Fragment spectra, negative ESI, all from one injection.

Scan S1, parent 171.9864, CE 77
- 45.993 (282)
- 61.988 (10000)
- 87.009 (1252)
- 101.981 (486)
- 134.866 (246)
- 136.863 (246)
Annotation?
No annotation. RT 2.8 min.

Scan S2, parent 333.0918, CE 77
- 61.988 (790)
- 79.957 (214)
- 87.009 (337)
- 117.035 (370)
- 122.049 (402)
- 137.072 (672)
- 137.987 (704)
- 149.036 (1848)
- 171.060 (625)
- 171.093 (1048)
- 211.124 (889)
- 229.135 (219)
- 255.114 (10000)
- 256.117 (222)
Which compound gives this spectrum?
C16H17N2O4S-; most likely C16H18N2O4S as [M-H]-. No structure assigned. RT 2.8 min.
Structure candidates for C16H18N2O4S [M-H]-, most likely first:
benzylpenicillenic acid, CC(C)(S)C(NC=C1N=C(Cc2ccccc2)OC1=O)C(=O)O, p=0.35
Penicillin G, CC1(C)SC2C(NC(=O)Cc3ccccc3)C(=O)N2C1C(=O)O, p=0.19
benzylpenillic acid, CC1(C)SC2C(C(=O)O)N=C(Cc3ccccc3)N2C1C(=O)O, p=0.06
CC1(C)SC(C2N=C(Cc3ccccc3)OC2=O)NC1C(=O)O, p=0.04
not listed, p=0.36
Peak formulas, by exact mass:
m/z 137.072 C7H9N2O-
m/z 137.987 C2H4NO4S-
m/z 149.036 C7H5N2O2-
m/z 171.060 C7H11N2OS-
m/z 171.093 C11H11N2-
m/z 211.124 C14H15N2-
m/z 255.114 C15H15N2O2-

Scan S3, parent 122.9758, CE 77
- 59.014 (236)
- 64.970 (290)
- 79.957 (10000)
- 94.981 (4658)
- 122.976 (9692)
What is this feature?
C2H3O4S-; most likely C2H4O4S as [M-H]-. No structure assigned. RT 2.8 min.
Structure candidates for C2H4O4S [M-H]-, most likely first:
Sulfoacetaldehyde, O=CCS(=O)(=O)O, p=0.48
oxirane-2-sulfonic acid, O=S(=O)(O)C1CO1, p=0.04
not listed, p=0.48
Peak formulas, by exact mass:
m/z 94.981 CH3O3S-
m/z 122.976 C2H3O4S- precursor

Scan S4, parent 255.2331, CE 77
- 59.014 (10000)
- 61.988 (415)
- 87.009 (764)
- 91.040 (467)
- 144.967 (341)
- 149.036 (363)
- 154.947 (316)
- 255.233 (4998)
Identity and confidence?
Composition C16H31O2-; not identified further. Possibly formed in the source. RT 2.8 min.
Peak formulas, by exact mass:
m/z 59.014 C2H3O2-
m/z 255.233 C16H31O2- precursor

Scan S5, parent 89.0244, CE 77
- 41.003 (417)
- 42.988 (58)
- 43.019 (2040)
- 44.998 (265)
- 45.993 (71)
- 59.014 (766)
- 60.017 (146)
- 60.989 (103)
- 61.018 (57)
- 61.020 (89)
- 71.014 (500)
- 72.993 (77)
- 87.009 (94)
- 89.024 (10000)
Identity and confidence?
Composition C3H5O3-; not identified further. RT 2.9 min.
Peak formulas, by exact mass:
m/z 41.003 C2HO-
m/z 43.019 C2H3O-
m/z 44.998 CHO2-
m/z 59.014 C2H3O2-
m/z 71.014 C3H3O2-
m/z 89.024 C3H5O3- precursor

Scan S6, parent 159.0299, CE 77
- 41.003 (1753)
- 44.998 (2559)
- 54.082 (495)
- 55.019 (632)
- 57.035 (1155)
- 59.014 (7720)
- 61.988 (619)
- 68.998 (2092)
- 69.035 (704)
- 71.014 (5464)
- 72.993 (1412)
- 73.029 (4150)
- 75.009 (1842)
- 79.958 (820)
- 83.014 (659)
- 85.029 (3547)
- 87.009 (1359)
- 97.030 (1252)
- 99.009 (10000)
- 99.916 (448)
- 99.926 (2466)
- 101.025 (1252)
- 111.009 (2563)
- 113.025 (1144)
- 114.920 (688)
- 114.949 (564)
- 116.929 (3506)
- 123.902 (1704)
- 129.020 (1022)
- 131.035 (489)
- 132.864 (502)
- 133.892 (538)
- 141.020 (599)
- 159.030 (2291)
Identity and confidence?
Composition C6H7O5-; not identified further. RT 2.9 min.
Peak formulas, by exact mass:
m/z 41.003 C2HO-
m/z 44.998 CHO2-
m/z 55.019 C3H3O-
m/z 57.035 C3H5O-
m/z 59.014 C2H3O2-
m/z 68.998 C3HO2-
m/z 69.035 C4H5O-
m/z 71.014 C3H3O2-
m/z 72.993 C2HO3-
m/z 73.029 C3H5O2-
m/z 75.009 C2H3O3-
m/z 83.014 C4H3O2-
m/z 85.029 C4H5O2-
m/z 87.009 C3H3O3-
m/z 97.030 C5H5O2-
m/z 99.009 C4H3O3-
m/z 101.025 C4H5O3-
m/z 111.009 C5H3O3-
m/z 113.025 C5H5O3-
m/z 129.020 C5H5O4-
m/z 131.035 C5H7O4-
m/z 141.020 C6H5O4-
m/z 159.030 C6H7O5- precursor

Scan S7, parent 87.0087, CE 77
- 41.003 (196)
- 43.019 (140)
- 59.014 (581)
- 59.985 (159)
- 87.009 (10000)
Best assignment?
Composition C3H3O3-; not identified further. RT 2.9 min.
Peak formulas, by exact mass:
m/z 41.003 C2HO-
m/z 43.019 C2H3O-
m/z 59.014 C2H3O2-
m/z 87.009 C3H3O3- precursor

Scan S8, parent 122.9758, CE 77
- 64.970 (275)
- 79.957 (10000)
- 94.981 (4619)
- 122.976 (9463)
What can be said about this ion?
C2H3O4S-; most likely C2H4O4S as [M-H]-. No structure assigned. Class: Organic sulfonic acids and derivatives. RT 2.9 min.
Structure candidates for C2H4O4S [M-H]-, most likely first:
Sulfoacetaldehyde, O=CCS(=O)(=O)O, p=0.48
oxirane-2-sulfonic acid, O=S(=O)(O)C1CO1, p=0.04
not listed, p=0.48
Peak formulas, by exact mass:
m/z 94.981 CH3O3S-
m/z 122.976 C2H3O4S- precursor

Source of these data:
Source: Mus musculus
Acquired on: Thermo orbitrap exploris 240
Sample: material: differentiated brown adipocytes; genotype: control (empty vector); treatment: 13C-labelled BCAA (Leu, Ile, Val) tracer; time: 2 h; Cell; chromatography: HILIC; ACQUITY UPLC BEH Amide (100 × 2.1mm, 1.7um)
Data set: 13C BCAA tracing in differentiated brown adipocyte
